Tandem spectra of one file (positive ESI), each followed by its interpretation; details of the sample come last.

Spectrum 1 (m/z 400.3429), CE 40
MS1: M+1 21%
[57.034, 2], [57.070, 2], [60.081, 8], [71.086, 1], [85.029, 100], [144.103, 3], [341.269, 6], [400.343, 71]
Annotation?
Composition C23H46NO4+; not identified further. Likely class: Fatty Acyls. Elutes at 1.8 min.
Annotated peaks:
  60.081 C3H10N+
  85.029 C4H5O2+
  341.269 C20H37O4+
  400.343 precursor

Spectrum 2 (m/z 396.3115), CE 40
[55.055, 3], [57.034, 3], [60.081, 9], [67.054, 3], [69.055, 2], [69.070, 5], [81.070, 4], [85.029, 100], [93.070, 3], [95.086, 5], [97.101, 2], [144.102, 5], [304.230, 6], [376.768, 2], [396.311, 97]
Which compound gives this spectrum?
Composition C23H42NO4+; not identified further. Likely class: Fatty Acyls. Elutes at 1.8 min.
Annotated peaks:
  60.081 C3H10N+
  69.070 C5H9+
  81.070 C6H9+
  85.029 C4H5O2+
  95.086 C7H11+
  144.102 C7H14NO2+
  396.311 precursor

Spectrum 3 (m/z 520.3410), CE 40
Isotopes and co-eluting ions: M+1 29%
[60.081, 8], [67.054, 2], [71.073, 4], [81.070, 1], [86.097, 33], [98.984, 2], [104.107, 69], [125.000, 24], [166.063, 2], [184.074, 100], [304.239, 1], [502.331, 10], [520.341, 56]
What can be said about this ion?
lysophosphatidylcholine; LPC 18:2; C26H50NO7P; [M+H]+. Elutes at 1.8 min.
Annotated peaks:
  60.081 C3H10N+
  86.097 C5H12N+
  104.107 C5H14NO+
  125.000 C2H6O4P+
  184.074 C5H15NO4P+
  502.331 C26H49NO6P+
  520.341 precursor

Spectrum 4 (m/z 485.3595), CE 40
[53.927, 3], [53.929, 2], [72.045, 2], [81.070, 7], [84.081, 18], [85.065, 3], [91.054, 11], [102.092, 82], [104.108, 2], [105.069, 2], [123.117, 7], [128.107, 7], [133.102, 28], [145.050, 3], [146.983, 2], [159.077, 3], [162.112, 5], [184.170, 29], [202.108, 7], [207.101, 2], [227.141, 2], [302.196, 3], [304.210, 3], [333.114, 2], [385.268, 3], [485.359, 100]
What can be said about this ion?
Ion C26H49N2O6+, likely [M+H]+ of C26H48N2O6; structure open. Elutes at 1.8 min.
Structure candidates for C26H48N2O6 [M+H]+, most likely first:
  CC1(C)CC(OC(=O)CCC(=O)OC2CC(C)(C)N(CCO)C(C)(C)C2)CC(C)(C)N1CCO, p=15%
  CC1(C)CC(O)CC(C)(C)N1CCOC(=O)CCC(=O)OCCN1C(C)(C)CC(O)CC1(C)C (in silico), p=5%
  not listed, p=80%
Annotated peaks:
  81.070 C6H9+
  84.081 C5H10N+
  91.054 C7H7+
  102.092 C5H12NO+
  123.117 C9H15+
  128.107 C7H14NO+
  133.102 C10H13+
  162.112 C7H16NO3+
  184.170 C11H22NO+
  202.108 C9H16NO4+
  302.196 C15H28NO5+
  485.359 precursor

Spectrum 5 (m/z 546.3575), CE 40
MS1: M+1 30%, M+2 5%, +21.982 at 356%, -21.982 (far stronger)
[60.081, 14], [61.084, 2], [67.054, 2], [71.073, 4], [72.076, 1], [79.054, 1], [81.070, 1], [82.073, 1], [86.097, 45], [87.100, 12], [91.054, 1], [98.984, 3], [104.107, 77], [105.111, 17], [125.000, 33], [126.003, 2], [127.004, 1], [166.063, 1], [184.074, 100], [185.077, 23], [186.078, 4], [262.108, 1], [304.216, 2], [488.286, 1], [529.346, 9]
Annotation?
LPC 20:3, C28H52NO7P, [M+H]+; lysophosphatidylcholine by its class-specific fragments. Elutes at 1.9 min.
Annotated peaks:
  60.081 C3H10N+
  86.097 C5H12N+
  104.107 C5H14NO+
  125.000 C2H6O4P+
  184.074 C5H15NO4P+

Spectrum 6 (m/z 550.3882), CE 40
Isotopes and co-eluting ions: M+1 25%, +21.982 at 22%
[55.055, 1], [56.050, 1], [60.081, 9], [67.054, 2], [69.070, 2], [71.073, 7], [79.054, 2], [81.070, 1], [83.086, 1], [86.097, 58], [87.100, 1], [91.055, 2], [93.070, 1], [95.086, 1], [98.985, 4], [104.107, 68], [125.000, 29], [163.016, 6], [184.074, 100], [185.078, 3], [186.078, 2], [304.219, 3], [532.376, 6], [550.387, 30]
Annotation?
lysophosphatidylcholine; LPC 20:1; C28H56NO7P; [M+H]+. Elutes at 1.9 min.
Annotated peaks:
  60.081 C3H10N+
  86.097 C5H12N+
  104.107 C5H14NO+
  125.000 C2H6O4P+
  163.016 C5H8O4P+
  184.074 C5H15NO4P+
  532.376 C28H55NO6P+
  550.387 precursor

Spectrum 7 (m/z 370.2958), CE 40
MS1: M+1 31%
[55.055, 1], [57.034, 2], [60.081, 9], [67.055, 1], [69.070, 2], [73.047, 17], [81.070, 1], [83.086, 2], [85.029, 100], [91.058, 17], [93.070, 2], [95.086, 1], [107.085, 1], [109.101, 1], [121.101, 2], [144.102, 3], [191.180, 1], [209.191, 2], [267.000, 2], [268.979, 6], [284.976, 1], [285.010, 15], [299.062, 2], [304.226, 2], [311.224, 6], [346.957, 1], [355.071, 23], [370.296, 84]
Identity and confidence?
CAR 14:1, C21H39NO4, [M+H]+; acylcarnitine by its class-specific fragments. Elutes at 1.9 min.
Annotated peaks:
  60.081 C3H10N+
  85.029 C4H5O2+
  370.296 precursor

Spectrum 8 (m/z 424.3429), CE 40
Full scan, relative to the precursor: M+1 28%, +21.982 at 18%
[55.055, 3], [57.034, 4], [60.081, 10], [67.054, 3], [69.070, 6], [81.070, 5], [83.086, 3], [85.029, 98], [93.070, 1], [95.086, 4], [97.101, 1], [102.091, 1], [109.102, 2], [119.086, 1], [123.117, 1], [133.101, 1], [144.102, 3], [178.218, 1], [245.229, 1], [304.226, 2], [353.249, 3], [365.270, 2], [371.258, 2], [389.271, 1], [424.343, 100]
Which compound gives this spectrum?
Composition C25H46NO4+; not identified further. Likely class: Fatty Acyls. Elutes at 1.9 min.
Annotated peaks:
  60.081 C3H10N+
  69.070 C5H9+
  81.070 C6H9+
  85.029 C4H5O2+
  95.086 C7H11+
  424.343 precursor

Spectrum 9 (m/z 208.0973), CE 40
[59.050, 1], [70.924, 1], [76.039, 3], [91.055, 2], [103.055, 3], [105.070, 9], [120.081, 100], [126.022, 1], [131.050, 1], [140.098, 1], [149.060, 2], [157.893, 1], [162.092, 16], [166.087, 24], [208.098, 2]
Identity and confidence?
Neutral formula C11H13NO3 ([M+H]+); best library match N-acetylphenylalanine, SMILES C(c1ccccc1)C(NC(C)=O)C(=O)O. Compound class: Organic acids and derivatives > Carboxylic acids and derivatives. Elutes at 1.9 min.
Annotated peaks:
  103.055 C8H7+
  120.081 C8H10N+ phenylalanine immonium
  131.050 C9H7O+
  149.060 C9H9O2+
  162.092 C10H12NO+
  166.087 C9H12NO2+
  208.098 precursor

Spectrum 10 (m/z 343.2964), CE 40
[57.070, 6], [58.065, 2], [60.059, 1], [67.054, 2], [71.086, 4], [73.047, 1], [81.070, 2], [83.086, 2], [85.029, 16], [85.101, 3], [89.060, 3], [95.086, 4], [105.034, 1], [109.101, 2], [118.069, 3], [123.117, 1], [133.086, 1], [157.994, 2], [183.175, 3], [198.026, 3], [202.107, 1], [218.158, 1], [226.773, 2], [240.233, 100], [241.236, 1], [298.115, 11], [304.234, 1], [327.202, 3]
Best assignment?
C19H38N2O3, [M+H]+: Lauramidopropyl betaine or an isomer (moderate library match). C(=O)(CCCCCCCCCCC)NCCC[N+](C)(C)CC(=O)[O-] Branching and double-bond position are not determined by this spectrum. Compound class: Carboxylic acids and derivatives. Elutes at 1.9 min.
Annotated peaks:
  57.070 C4H9+
  58.065 C3H8N+
  67.054 C5H7+
  71.086 C5H11+
  81.070 C6H9+
  83.086 C6H11+
  85.101 C6H13+
  95.086 C7H11+
  109.101 C8H13+
  183.175 C12H23O+
  240.233 C15H30NO+

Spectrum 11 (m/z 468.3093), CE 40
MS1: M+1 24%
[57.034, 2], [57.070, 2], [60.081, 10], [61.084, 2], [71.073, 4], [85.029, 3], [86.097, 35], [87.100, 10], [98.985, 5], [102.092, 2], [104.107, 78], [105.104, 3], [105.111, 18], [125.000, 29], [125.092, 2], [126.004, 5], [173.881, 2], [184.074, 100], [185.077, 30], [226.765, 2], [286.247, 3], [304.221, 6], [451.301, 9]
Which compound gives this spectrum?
Lipid: LPC 14:0 (C22H46NO7P, [M+H]+). Elutes at 1.9 min.
Annotated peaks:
  60.081 C3H10N+
  86.097 C5H12N+
  98.985 H4O4P+
  104.107 C5H14NO+
  125.000 C2H6O4P+
  184.074 C5H15NO4P+

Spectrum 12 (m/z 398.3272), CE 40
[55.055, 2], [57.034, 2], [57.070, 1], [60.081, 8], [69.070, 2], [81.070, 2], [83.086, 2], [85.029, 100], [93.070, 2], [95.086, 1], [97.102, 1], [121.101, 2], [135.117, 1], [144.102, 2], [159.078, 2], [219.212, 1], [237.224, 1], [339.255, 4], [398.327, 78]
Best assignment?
Composition C23H44NO4+; not identified further. Likely class: Fatty Acyls. Elutes at 1.9 min.
Annotated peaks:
  60.081 C3H10N+
  85.029 C4H5O2+
  398.327 precursor

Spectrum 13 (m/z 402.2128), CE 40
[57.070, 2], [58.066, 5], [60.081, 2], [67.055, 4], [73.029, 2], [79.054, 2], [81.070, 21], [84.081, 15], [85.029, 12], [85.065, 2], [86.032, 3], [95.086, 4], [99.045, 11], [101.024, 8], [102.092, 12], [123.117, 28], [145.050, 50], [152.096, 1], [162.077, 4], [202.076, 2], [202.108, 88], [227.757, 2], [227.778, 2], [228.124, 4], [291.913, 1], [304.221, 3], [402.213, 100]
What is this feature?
Ion C19H32NO8+, likely [M+H]+ of C19H31NO8; structure open. Likely class: Carboxylic acids and derivatives. Elutes at 1.9 min.
Structure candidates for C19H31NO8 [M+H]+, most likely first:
  CC1(C)CC(OC(=O)CCC(=O)O)CC(C)(C)N1CCOC(=O)CCC(=O)O (in silico), p=22%
  not listed, p=78%
Annotated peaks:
  58.066 C3H8N+
  67.055 C5H7+
  81.070 C6H9+
  84.081 C5H10N+
  85.029 C4H5O2+
  95.086 C7H11+
  99.045 C5H7O2+
  101.024 C4H5O3+
  102.092 C5H12NO+
  123.117 C9H15+
  145.050 C6H9O4+
  162.077 C6H12NO4+
  202.108 C9H16NO4+
  228.124 C11H18NO4+
  402.213 precursor

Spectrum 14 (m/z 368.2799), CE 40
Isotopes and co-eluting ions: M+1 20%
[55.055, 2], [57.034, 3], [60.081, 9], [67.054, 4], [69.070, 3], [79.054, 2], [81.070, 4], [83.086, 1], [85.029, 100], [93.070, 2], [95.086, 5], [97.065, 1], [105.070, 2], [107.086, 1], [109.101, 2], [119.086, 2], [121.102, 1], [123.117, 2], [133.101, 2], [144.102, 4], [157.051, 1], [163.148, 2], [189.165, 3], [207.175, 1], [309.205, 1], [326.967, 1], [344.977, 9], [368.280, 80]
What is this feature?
CAR 14:2, C21H37NO4, [M+H]+; acylcarnitine by its class-specific fragments. Elutes at 1.9 min.
Annotated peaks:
  60.081 C3H10N+
  81.070 C6H9+
  85.029 C4H5O2+
  95.086 C7H11+
  368.280 precursor

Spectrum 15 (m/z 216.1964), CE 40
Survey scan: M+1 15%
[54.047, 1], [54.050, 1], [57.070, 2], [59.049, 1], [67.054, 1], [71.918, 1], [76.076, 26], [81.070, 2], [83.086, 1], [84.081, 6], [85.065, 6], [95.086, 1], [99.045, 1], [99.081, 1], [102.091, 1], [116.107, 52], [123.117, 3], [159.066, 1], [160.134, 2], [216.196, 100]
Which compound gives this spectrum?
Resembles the [M+H]+ spectrum of 4-Hydroxy-1-(2-hydroxyethyl)-2,2,6,6-tetramethylpiperidine (CC1(C)CC(O)CC(C)(C)N1CCO, m/z 202.1802); the precursor differs by +CH2. Formula C12H25NO2, [M+H]+. Most simply one more CH2 (methylated form or homolog), position undetermined. The scaffold is a hypothesis. Elutes at 1.9 min.
Annotated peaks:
  57.070 C4H9+
  59.049 C3H7O+
  67.054 C5H7+
  76.076 C3H10NO+
  81.070 C6H9+
  83.086 C6H11+
  84.081 C5H10N+
  85.065 C5H9O+
  95.086 C7H11+
  99.081 C6H11O+
  102.091 C5H12NO+
  116.107 C6H14NO+
  123.117 C9H15+
  216.196 precursor

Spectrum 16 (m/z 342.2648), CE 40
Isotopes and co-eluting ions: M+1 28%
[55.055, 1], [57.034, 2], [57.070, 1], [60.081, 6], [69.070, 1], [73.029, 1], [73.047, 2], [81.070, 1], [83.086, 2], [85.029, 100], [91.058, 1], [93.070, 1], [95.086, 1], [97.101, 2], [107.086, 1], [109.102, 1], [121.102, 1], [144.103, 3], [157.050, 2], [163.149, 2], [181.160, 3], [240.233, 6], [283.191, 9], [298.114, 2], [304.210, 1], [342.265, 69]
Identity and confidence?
Level 3: CAR 12:1 | C19H35NO4 | [M+H]+. Elutes at 2.0 min.
Annotated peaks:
  60.081 C3H10N+
  85.029 C4H5O2+
  240.233 C15H30NO+
  283.191 C16H27O4+
  342.265 precursor

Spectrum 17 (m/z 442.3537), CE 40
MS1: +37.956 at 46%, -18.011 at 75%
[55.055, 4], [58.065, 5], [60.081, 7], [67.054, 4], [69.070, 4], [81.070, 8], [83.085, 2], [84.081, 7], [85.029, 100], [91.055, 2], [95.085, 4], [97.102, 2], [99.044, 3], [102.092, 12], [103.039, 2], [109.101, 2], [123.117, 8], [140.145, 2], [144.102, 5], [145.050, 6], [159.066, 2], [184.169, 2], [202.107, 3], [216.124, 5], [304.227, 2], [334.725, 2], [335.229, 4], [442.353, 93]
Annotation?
Level 3: CAR 18:1;O | C25H47NO5 | [M+H]+. Elutes at 2.0 min.
Annotated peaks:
  58.065 C3H8N+
  60.081 C3H10N+
  81.070 C6H9+
  84.081 C5H10N+
  85.029 C4H5O2+
  95.085 C7H11+
  102.092 C5H12NO+
  123.117 C9H15+
  144.102 C7H14NO2+
  145.050 C6H9O4+
  216.124 C10H18NO4+
  442.353 precursor

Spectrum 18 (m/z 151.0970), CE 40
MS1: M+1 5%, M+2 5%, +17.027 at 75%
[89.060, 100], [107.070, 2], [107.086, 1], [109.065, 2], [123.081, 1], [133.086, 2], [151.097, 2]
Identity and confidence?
Composition C6H15O4+; not identified further. Likely class: Organooxygen compounds. Elutes at 2.0 min.
Annotated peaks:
  89.060 C4H9O2+
  151.097 precursor

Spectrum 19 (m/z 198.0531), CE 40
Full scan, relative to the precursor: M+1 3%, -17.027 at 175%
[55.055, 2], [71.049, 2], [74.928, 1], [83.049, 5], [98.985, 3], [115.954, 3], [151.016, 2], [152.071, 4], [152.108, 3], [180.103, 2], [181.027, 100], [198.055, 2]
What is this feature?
Composition C5H13NO5P+; not identified further. Elutes at 2.0 min.
Structure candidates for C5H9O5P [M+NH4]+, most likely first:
  O=P12OCC(CO)(CO1)CO2, p=22%
  not listed, p=78%
Annotated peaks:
  83.049 C5H7O+
  181.027 C5H10O5P+
  198.055 precursor

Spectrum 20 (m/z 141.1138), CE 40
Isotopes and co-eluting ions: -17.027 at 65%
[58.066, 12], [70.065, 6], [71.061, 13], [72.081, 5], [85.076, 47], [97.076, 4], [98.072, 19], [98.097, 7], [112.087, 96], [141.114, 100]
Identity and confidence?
Neutral formula C6H12N4 ([M+H]+); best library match Methenamine, SMILES C1N2CN3CN(C2)CN1C3. Compound class: Organoheterocyclic compounds / Triazinanes. Elutes at 2.0 min.
Annotated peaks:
  58.066 C3H8N+
  71.061 C3H7N2+
  85.076 C4H9N2+
  98.072 C4H8N3+
  112.087 C5H10N3+
  141.114 precursor

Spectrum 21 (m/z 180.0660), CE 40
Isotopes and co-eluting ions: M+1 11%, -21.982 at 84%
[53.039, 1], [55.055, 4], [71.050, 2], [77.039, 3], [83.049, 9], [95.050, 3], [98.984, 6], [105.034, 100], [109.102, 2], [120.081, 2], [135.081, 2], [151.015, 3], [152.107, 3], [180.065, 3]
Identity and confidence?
Composition C9H10NO3+; not identified further. Likely class: Benzene and substituted derivatives. Elutes at 2.0 min.
Annotated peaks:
  55.055 C4H7+
  83.049 C5H7O+
  105.034 C7H5O+
  180.065 precursor

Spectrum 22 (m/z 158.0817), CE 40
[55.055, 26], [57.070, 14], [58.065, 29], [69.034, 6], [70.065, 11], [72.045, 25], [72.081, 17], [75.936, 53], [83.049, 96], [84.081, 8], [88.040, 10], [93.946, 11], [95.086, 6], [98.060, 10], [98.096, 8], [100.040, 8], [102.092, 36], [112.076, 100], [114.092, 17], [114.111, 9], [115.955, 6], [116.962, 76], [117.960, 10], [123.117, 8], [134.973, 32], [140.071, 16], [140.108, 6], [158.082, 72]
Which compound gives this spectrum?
Composition C7H12NO3+; not identified further. Elutes at 2.0 min.
Structure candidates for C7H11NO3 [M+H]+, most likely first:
  Paramethadione, CCC1(C)OC(=O)N(C)C1=O, p=30%
  Furanomycin, CC1C=CC(C(N)C(=O)O)O1, p=5%
  CC(C)=CC(=O)NCC(=O)O, p=4%
  not listed, p=61%
Annotated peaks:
  55.055 C4H7+
  57.070 C4H9+
  58.065 C3H8N+
  69.034 C4H5O+
  70.065 C4H8N+
  72.045 C3H6NO+
  72.081 C4H10N+
  83.049 C5H7O+
  84.081 C5H10N+
  88.040 C3H6NO2+
  98.060 C5H8NO+
  100.040 C4H6NO2+
  102.092 C5H12NO+
  112.076 C6H10NO+
  114.092 C6H12NO+
  140.071 C7H10NO2+
  158.082 precursor

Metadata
Mass spectrometer: Thermo Q Exactive HF-X Orbitrap
Run details: method: positive ion data-dependent MS/MS; run type: pooled QC; material: Blood (serum); chromatography: HILIC; SeQuant ZIC- pHILIC (150 x 2.1mm,5um)
Title: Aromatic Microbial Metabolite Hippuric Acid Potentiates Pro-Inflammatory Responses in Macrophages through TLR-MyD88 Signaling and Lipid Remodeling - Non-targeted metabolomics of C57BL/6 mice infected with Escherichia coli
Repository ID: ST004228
